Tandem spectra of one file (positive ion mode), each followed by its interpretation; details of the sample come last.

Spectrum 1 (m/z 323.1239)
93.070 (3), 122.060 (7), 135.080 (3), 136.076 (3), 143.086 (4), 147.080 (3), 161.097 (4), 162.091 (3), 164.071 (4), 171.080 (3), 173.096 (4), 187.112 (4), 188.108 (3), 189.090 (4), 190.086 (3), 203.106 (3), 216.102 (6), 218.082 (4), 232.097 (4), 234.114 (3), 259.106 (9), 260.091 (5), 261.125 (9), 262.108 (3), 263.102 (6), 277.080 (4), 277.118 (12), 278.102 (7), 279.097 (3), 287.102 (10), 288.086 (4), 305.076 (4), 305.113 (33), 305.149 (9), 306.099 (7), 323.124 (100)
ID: The ion is C15H19N2O6+. Estimated probability 0.99. Retention 142 s.
Peaks: 93.070 C7H9+; 122.060 C7H8NO+; 135.080 C9H11O+; 136.076 C8H10NO+; 143.086 C11H11+; 147.080 C10H11O+; 161.097 C11H13O+; 162.091 C10H12NO+; 164.071 C9H10NO2+; 171.080 C12H11O+; 173.096 C12H13O+; 187.112 C13H15O+; 188.108 C12H14NO+; 189.090 C12H13O2+; 190.086 C11H12NO2+; 203.106 C13H15O2+; 216.102 C13H14NO2+; 218.082 C12H12NO3+; 232.097 C13H14NO3+ (loss of C2H5NO3); 259.106 C11H17NO6+•; 260.091 C14H14NO4+ (loss of CH5NO2); 262.108 C14H16NO4+ (loss of CH3NO2); 263.102 C13H15N2O4+ (loss of C2H4O2); 277.118 C14H17N2O4+ (loss of CH2O2); 278.102 C14H16NO5+ (loss of CH3NO); 279.097 C13H15N2O5+ (loss of C2H4O); 288.086 C15H14NO5+ (loss of H2O + NH3); 305.113 C15H17N2O5+ (loss of H2O); 323.124 C15H19N2O6+ (precursor)

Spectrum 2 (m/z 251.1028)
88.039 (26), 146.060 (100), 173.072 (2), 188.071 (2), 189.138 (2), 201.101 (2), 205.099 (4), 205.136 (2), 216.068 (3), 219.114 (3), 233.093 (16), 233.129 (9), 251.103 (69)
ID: Ion C12H15N2O4+, likely [M+H]+ of C12H14N2O4; structure open. Estimated probability 0.78. Retention 152 s.
Possible structures for C12H14N2O4 [M+H]+ (probability): COC(=O)C(N)CC1(O)C(=O)Nc2ccccc21 (in silico) 0.10; something else 0.90
Peaks: 88.039 C3H6NO2+; 146.060 C9H8NO+; 233.093 C12H13N2O3+ (loss of H2O); 251.103 C12H15N2O4+ (precursor)

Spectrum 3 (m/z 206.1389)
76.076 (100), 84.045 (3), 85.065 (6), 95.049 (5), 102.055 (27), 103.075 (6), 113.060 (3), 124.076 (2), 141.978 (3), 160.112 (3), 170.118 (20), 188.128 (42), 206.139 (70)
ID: [M+H]+ of Dexpanthenol (C9H19NO4); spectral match. CC(C)(CO)C(O)C(=O)NCCCO. Class: Lipids and lipid-like molecules / Fatty Acyls. Retention 128 s.
Peaks: 76.076 C3H10NO+; 84.045 C4H6NO+; 85.065 C5H9O+; 95.049 C6H7O+; 102.055 C4H8NO2+; 103.075 C5H11O2+; 113.060 C6H9O2+ (loss of C3H11NO2); 124.076 C7H10NO+ (loss of C2H10O3); 170.118 C9H16NO2+ (loss of 2 H2O); 188.128 C9H18NO3+ (loss of H2O); 206.139 C9H20NO4+ (precursor)

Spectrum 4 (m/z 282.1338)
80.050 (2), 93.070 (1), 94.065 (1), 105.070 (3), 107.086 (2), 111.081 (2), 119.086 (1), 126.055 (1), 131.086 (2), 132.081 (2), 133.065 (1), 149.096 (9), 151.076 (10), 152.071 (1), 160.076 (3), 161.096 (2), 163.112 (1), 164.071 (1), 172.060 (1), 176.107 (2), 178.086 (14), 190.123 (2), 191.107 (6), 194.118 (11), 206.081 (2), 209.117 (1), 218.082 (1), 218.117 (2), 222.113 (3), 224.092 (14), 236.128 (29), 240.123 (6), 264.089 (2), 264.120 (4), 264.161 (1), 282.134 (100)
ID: Ion C14H20NO5+, likely [M+H]+ of C14H19NO5; structure open. Likely class: Carboxylic acids and derivatives. Estimated probability 0.96. Retention 141 s.
Possible structures for C14H19NO5 [M+H]+ (probability): CC(=O)C=CC=C(C)C1CNC(C(=O)O)C1CC(=O)O (in silico) 0.22; something else 0.78
Peaks: 80.050 C5H6N+; 93.070 C7H9+; 94.065 C6H8N+; 105.070 C8H9+; 107.086 C8H11+; 111.081 C7H11O+; 126.055 C6H8NO2+; 131.086 C10H11+; 132.081 C9H10N+; 133.065 C9H9O+; 149.096 C10H13O+; 151.076 C9H11O2+; 152.071 C8H10NO2+; 160.076 C10H10NO+; 161.096 C11H13O+; 163.112 C11H15O+; 172.060 C7H10NO4+; 176.107 C11H14NO+; 178.086 C10H12NO2+; 190.123 C12H16NO+ (loss of C2H4O4); 191.107 C12H15O2+ (loss of C2H5NO3); 194.118 C11H16NO2+ (loss of C3H4O3); 206.081 C11H12NO3+ (loss of C3H8O2); 209.117 C12H17O3+ (loss of C2H3NO2); 218.082 C12H12NO3+ (loss of C2H8O2); 218.117 C13H16NO2+ (loss of CH2O2 + H2O); 222.113 C12H16NO3+ (loss of C2H4O2); 224.092 C11H14NO4+ (loss of C3H6O); 236.128 C13H18NO3+ (loss of CH2O2); 240.123 C12H18NO4+ (loss of C2H2O); 282.134 C14H20NO5+ (precursor)

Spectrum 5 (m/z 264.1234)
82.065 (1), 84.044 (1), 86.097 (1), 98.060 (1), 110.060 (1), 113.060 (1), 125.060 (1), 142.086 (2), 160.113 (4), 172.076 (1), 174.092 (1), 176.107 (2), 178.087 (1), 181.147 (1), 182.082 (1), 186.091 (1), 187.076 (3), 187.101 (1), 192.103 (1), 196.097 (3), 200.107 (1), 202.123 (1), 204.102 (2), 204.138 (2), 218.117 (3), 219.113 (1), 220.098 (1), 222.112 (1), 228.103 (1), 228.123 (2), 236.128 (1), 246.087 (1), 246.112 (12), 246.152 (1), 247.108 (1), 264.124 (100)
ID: The ion is C14H18NO4+. Estimated probability 0.99. Retention 138 s.
Peaks: 82.065 C5H8N+; 84.044 C4H6NO+; 86.097 C5H12N+; 98.060 C5H8NO+; 110.060 C6H8NO+; 113.060 C6H9O2+; 125.060 C7H9O2+; 142.086 C7H12NO2+; 160.113 C11H14N+; 172.076 C11H10NO+ (loss of C3H8O3); 174.092 C11H12NO+ (loss of C3H6O3); 176.107 C11H14NO+ (loss of C3H4O3); 178.087 C10H12NO2+ (loss of C4H6O2); 182.082 C9H12NO3+ (loss of C5H6O); 186.091 C12H12NO+ (loss of C2H6O3); 187.076 C12H11O2+ (loss of C2H7NO2); 192.103 C11H14NO2+ (loss of C3H4O2); 196.097 C10H14NO3+ (loss of C4H4O); 200.107 C13H14NO+ (loss of CH2O2 + H2O); 202.123 C13H16NO+ (loss of CH2O3); 204.102 C12H14NO2+ (loss of C2H4O2); 218.117 C13H16NO2+ (loss of CH2O2); 220.098 C12H14NO3+ (loss of C2H4O); 222.112 C12H16NO3+ (loss of C2H2O); 228.103 C14H14NO2+ (loss of 2 H2O); 236.128 C13H18NO3+ (loss of CO); 246.112 C14H16NO3+ (loss of H2O); 264.124 C14H18NO4+ (precursor)

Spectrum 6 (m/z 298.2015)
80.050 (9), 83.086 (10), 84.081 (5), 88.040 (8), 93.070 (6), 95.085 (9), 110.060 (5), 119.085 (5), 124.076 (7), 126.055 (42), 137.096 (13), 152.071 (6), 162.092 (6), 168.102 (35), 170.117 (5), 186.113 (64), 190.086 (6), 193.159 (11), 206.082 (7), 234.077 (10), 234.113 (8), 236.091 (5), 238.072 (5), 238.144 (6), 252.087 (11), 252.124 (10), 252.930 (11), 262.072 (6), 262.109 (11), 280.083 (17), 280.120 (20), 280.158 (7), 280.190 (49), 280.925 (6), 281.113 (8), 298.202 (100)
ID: The ion is C16H28NO4+. Estimated probability 1.00. Retention 151 s.
Peaks: 80.050 C5H6N+; 83.086 C6H11+; 84.081 C5H10N+; 88.040 C3H6NO2+; 93.070 C7H9+; 95.085 C7H11+; 110.060 C6H8NO+; 119.085 C9H11+; 124.076 C7H10NO+; 126.055 C6H8NO2+; 137.096 C9H13O+; 152.071 C8H10NO2+; 162.092 C10H12NO+; 168.102 C9H14NO2+; 170.117 C9H16NO2+; 186.113 C9H16NO3+; 193.159 C13H21O+; 238.144 C13H20NO3+ (loss of C3H8O); 280.190 C16H26NO3+ (loss of H2O); 298.202 C16H28NO4+ (precursor)

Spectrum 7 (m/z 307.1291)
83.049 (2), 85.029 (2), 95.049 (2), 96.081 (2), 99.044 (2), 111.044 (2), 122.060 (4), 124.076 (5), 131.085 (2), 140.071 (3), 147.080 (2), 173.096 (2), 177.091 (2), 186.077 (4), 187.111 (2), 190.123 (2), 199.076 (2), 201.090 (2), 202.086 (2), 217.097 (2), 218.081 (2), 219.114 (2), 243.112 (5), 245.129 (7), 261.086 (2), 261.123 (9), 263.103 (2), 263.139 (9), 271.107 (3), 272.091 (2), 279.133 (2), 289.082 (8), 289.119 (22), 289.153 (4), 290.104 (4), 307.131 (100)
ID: The ion is C15H19N2O5+. Estimated probability 1.00. Retention 153 s.
Peaks: 83.049 C5H7O+; 85.029 C4H5O2+; 95.049 C6H7O+; 96.081 C6H10N+; 99.044 C5H7O2+; 111.044 C6H7O2+; 122.060 C7H8NO+; 124.076 C7H10NO+; 131.085 C10H11+; 140.071 C7H10NO2+; 147.080 C10H11O+; 173.096 C12H13O+; 177.091 C11H13O2+; 186.077 C8H12NO4+; 187.111 C13H15O+; 190.123 C12H16NO+; 199.076 C13H11O2+; 202.086 C12H12NO2+; 217.097 C12H13N2O2+ (loss of C3H6O3); 218.081 C12H12NO3+ (loss of C3H7NO2); 219.114 C12H15N2O2+ (loss of C3H4O3); 245.129 C14H17N2O2+ (loss of CH2O3); 261.123 C14H17N2O3+ (loss of CH2O2); 263.103 C13H15N2O4+ (loss of C2H4O); 263.139 C14H19N2O3+ (loss of CO2); 271.107 C15H15N2O3+ (loss of 2 H2O); 289.119 C15H17N2O4+ (loss of H2O); 307.131 C15H19N2O5+ (precursor)

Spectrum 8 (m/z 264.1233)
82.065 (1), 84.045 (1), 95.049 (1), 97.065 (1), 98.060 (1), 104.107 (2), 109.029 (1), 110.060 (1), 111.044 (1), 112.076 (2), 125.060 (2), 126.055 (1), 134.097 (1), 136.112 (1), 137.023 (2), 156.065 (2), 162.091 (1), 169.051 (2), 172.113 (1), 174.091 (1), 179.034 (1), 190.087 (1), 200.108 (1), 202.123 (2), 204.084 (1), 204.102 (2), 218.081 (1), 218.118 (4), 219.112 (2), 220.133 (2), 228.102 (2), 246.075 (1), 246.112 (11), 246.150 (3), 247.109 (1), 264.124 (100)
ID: The ion is C14H18NO4+. Estimated probability 1.00. Retention 106 s.
Peaks: 82.065 C5H8N+; 84.045 C4H6NO+; 95.049 C6H7O+; 97.065 C6H9O+; 98.060 C5H8NO+; 109.029 C6H5O2+; 110.060 C6H8NO+; 111.044 C6H7O2+; 112.076 C6H10NO+; 125.060 C7H9O2+; 126.055 C6H8NO2+; 134.097 C9H12N+; 136.112 C9H14N+; 137.023 C7H5O3+; 156.065 C7H10NO3+; 162.091 C10H12NO+; 172.113 C12H14N+ (loss of C2H4O4); 174.091 C11H12NO+ (loss of C3H6O3); 179.034 C9H7O4+ (loss of C5H11N); 190.087 C11H12NO2+ (loss of C3H6O2); 202.123 C13H16NO+ (loss of CH2O3); 204.102 C12H14NO2+ (loss of C2H4O2); 218.081 C12H12NO3+ (loss of C2H6O); 218.118 C13H16NO2+ (loss of CH2O2); 220.133 C13H18NO2+ (loss of CO2); 228.102 C14H14NO2+ (loss of 2 H2O); 246.112 C14H16NO3+ (loss of H2O); 264.124 C14H18NO4+ (precursor)

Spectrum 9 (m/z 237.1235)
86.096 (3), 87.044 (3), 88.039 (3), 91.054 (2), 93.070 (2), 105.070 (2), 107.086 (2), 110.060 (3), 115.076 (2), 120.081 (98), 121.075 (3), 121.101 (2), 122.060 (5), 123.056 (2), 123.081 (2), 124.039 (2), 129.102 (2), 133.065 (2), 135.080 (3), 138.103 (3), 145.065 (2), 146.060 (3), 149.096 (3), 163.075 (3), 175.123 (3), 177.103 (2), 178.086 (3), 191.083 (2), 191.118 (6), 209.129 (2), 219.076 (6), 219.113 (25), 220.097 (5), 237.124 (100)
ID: Ion C12H17N2O3+, likely [M+H]+ of C12H16N2O3; structure open. Likely class: Carboxylic acids and derivatives. Estimated probability 0.93. Retention 143 s.
Peaks: 120.081 C8H10N+; 122.060 C7H8NO+; 191.118 C11H15N2O+ (loss of CH2O2); 219.113 C12H15N2O2+ (loss of H2O); 220.097 C12H14NO3+ (loss of NH3); 237.124 C12H17N2O3+ (precursor)

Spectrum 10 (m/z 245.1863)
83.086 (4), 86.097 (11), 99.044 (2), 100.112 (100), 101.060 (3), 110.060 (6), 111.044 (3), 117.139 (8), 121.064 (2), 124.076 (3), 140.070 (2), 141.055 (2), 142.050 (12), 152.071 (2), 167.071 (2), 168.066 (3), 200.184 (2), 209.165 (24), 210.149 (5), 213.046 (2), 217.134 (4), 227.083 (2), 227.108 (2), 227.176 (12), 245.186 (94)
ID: Ion C12H25N2O3+, likely [M+H]+ of C12H24N2O3; structure open. Estimated probability 0.94. Retention 147 s.
Possible structures for C12H24N2O3 [M+H]+ (probability): 6-(6-aminohexylamino)-6-oxohexanoic acid, NCCCCCCNC(=O)CCCCC(=O)O (in silico) 0.22; something else 0.78
Peaks: 86.097 C5H12N+; 100.112 C6H14N+; 110.060 C6H8NO+; 117.139 C6H17N2+; 209.165 C12H21N2O+ (loss of 2 H2O); 210.149 C12H20NO2+ (loss of H2O + NH3); 227.176 C12H23N2O2+ (loss of H2O); 245.186 C12H25N2O3+ (precursor)

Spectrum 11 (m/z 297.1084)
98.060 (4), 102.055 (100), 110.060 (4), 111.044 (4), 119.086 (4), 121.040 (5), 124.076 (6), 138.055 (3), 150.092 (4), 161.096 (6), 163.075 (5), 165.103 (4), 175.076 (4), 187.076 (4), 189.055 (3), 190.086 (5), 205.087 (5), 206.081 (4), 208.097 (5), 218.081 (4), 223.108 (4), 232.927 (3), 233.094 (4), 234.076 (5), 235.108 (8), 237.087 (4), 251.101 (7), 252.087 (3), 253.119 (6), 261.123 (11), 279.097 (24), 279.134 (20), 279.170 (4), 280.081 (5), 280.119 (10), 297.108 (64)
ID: Ion C13H17N2O6+, likely [M+H]+ of C13H16N2O6; structure open. Estimated probability 0.85. Retention 142 s.
Peaks: 102.055 C4H8NO2+; 110.060 C6H8NO+; 121.040 C6H5N2O+; 124.076 C7H10NO+; 161.096 C11H13O+; 163.075 C10H11O2+; 165.103 C9H13N2O+; 190.086 C11H12NO2+; 205.087 C12H13O3+ (loss of CH4N2O3); 206.081 C11H12NO3+ (loss of C2H5NO3); 208.097 C11H14NO3+ (loss of C2H3NO3); 218.081 C12H12NO3+ (loss of CH5NO3); 234.076 C12H12NO4+ (loss of CH5NO2); 235.108 C12H15N2O3+ (loss of CH2O3); 253.119 C12H17N2O4+ (loss of CO2); 279.097 C13H15N2O5+ (loss of H2O); 297.108 C13H17N2O6+ (precursor)

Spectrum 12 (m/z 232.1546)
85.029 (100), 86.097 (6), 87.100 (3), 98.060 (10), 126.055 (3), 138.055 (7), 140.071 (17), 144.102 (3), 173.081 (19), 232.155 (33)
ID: Fragments are those of a acylcarnitine. Mass fits CAR 4:0, C11H21NO4, as [M+H]+. Retention 151 s.
Peaks: 85.029 C4H5O2+; 86.097 C5H12N+; 98.060 C5H8NO+; 173.081 C8H13O4+ (loss of C3H9N); 232.155 C11H22NO4+ (precursor)

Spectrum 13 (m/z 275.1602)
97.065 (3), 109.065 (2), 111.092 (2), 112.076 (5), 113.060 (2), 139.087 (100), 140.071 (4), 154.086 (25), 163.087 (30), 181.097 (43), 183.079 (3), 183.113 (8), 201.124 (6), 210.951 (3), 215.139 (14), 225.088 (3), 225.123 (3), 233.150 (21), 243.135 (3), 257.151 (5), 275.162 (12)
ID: The ion is C12H23N2O5+. Estimated probability 0.95. Retention 128 s.
Peaks: 112.076 C6H10NO+; 139.087 C7H11N2O+; 154.086 C8H12NO2+; 163.087 C9H11N2O+; 181.097 C9H13N2O2+ (loss of C3H10O3); 183.113 C9H15N2O2+ (loss of C3H8O3); 201.124 C9H17N2O3+ (loss of C3H6O2); 215.139 C10H19N2O3+ (loss of C2H4O2); 233.150 C10H21N2O4+ (loss of C2H2O); 257.151 C12H21N2O4+ (loss of H2O); 275.162 C12H23N2O5+ (precursor)

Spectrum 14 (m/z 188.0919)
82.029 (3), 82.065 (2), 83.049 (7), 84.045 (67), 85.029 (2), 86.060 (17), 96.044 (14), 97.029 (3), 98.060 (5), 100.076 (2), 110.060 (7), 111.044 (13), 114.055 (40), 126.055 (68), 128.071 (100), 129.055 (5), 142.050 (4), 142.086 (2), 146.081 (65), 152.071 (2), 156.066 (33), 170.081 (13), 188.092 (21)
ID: The ion is C8H14NO4+. Likely class: Organooxygen compounds. Estimated probability 1.00. Retention 104 s.
Peaks: 83.049 C5H7O+; 84.045 C4H6NO+; 86.060 C4H8NO+; 96.044 C5H6NO+ (loss of C3H8O3); 98.060 C5H8NO+ (loss of C3H6O3); 110.060 C6H8NO+ (loss of C2H6O3); 111.044 C6H7O2+ (loss of C2H7NO2); 114.055 C5H8NO2+ (loss of C3H6O2); 126.055 C6H8NO2+ (loss of C2H6O2); 128.071 C6H10NO2+ (loss of C2H4O2); 129.055 C6H9O3+ (loss of C2H5NO); 146.081 C6H12NO3+ (loss of C2H2O); 156.066 C7H10NO3+ (loss of CH4O); 170.081 C8H12NO3+ (loss of H2O); 188.092 C8H14NO4+ (precursor)

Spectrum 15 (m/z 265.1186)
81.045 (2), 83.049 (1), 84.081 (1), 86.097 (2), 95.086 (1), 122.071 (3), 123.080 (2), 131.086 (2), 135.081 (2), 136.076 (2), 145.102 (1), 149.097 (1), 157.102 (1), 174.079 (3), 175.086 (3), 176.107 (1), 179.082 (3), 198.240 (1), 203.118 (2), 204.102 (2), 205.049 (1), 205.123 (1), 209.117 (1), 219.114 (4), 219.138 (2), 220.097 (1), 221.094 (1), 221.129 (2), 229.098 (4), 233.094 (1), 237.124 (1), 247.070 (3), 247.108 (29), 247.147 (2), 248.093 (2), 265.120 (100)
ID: No confident match or formula. Retention 116 s.

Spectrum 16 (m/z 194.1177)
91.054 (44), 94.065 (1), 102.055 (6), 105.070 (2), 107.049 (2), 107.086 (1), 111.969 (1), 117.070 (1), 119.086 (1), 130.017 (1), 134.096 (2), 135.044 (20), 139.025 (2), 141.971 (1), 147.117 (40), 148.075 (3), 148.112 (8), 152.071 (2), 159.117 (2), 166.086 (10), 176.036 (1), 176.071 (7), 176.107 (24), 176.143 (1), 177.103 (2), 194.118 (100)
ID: The ion is C11H16NO2+. Estimated probability 0.99. Retention 146 s.
Peaks: 91.054 C7H7+; 102.055 C4H8NO2+ (loss of C7H8); 105.070 C8H9+ (loss of C3H7NO2); 135.044 C8H7O2+ (loss of C3H9N); 148.075 C9H10NO+ (loss of C2H6O); 148.112 C10H14N+ (loss of CH2O2); 166.086 C9H12NO2+ (loss of C2H4); 176.107 C11H14NO+ (loss of H2O); 194.118 C11H16NO2+ (precursor)

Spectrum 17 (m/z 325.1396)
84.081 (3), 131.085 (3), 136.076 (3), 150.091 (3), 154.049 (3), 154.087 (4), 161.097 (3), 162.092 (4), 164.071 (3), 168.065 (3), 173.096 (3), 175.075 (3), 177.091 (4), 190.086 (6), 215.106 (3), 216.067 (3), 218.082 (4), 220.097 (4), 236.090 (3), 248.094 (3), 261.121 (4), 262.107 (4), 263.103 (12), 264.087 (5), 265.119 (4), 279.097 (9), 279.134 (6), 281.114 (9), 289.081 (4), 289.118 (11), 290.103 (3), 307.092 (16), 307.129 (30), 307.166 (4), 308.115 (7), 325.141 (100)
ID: The ion is C15H21N2O6+. Estimated probability 0.97. Retention 106 s.
Peaks: 84.081 C5H10N+; 131.085 C10H11+; 136.076 C8H10NO+; 150.091 C9H12NO+; 154.087 C8H12NO2+; 161.097 C11H13O+; 162.092 C10H12NO+; 164.071 C9H10NO2+; 168.065 C8H10NO3+; 173.096 C12H13O+; 175.075 C11H11O2+; 177.091 C11H13O2+; 190.086 C11H12NO2+; 215.106 C14H15O2+; 218.082 C12H12NO3+; 220.097 C12H14NO3+; 262.107 C14H16NO4+ (loss of CH5NO2); 263.103 C13H15N2O4+ (loss of C2H6O2); 264.087 C13H14NO5+ (loss of C2H7NO); 265.119 C13H17N2O4+ (loss of C2H4O2); 279.097 C13H15N2O5+ (loss of C2H6O); 279.134 C14H19N2O4+ (loss of CH2O2); 281.114 C13H17N2O5+ (loss of C2H4O); 290.103 C15H16NO5+ (loss of H2O + NH3); 307.129 C15H19N2O5+ (loss of H2O); 325.141 C15H21N2O6+ (precursor)

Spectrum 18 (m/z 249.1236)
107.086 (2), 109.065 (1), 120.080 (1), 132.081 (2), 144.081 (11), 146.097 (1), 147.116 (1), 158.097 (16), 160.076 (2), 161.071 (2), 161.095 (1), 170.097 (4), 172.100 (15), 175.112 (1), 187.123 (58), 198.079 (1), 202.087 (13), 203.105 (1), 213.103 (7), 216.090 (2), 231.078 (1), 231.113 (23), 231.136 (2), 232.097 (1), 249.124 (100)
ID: The ion is C13H17N2O3+. Estimated probability 1.00. Retention 112 s.
Peaks: 144.081 C10H10N+; 158.097 C11H12N+ (loss of C2H5NO3); 170.097 C12H12N+ (loss of CH5NO3); 172.100 C11H12N2+•; 187.123 C12H15N2+ (loss of CH2O3); 202.087 C12H12NO2+ (loss of CH5NO); 213.103 C13H13N2O+ (loss of 2 H2O); 231.113 C13H15N2O2+ (loss of H2O); 249.124 C13H17N2O3+ (precursor)

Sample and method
Source given for the study: environmental samples
Acquired on: Q Exactive
Preparation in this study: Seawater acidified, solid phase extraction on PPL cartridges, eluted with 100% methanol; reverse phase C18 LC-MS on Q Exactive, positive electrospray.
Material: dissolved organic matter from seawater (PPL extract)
Extract: solid phase extraction (PPL), methanol
Method: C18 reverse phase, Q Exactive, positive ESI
Project: Lab ETNP 2017 and 2018
Keywords: DOM, marine metabolomes
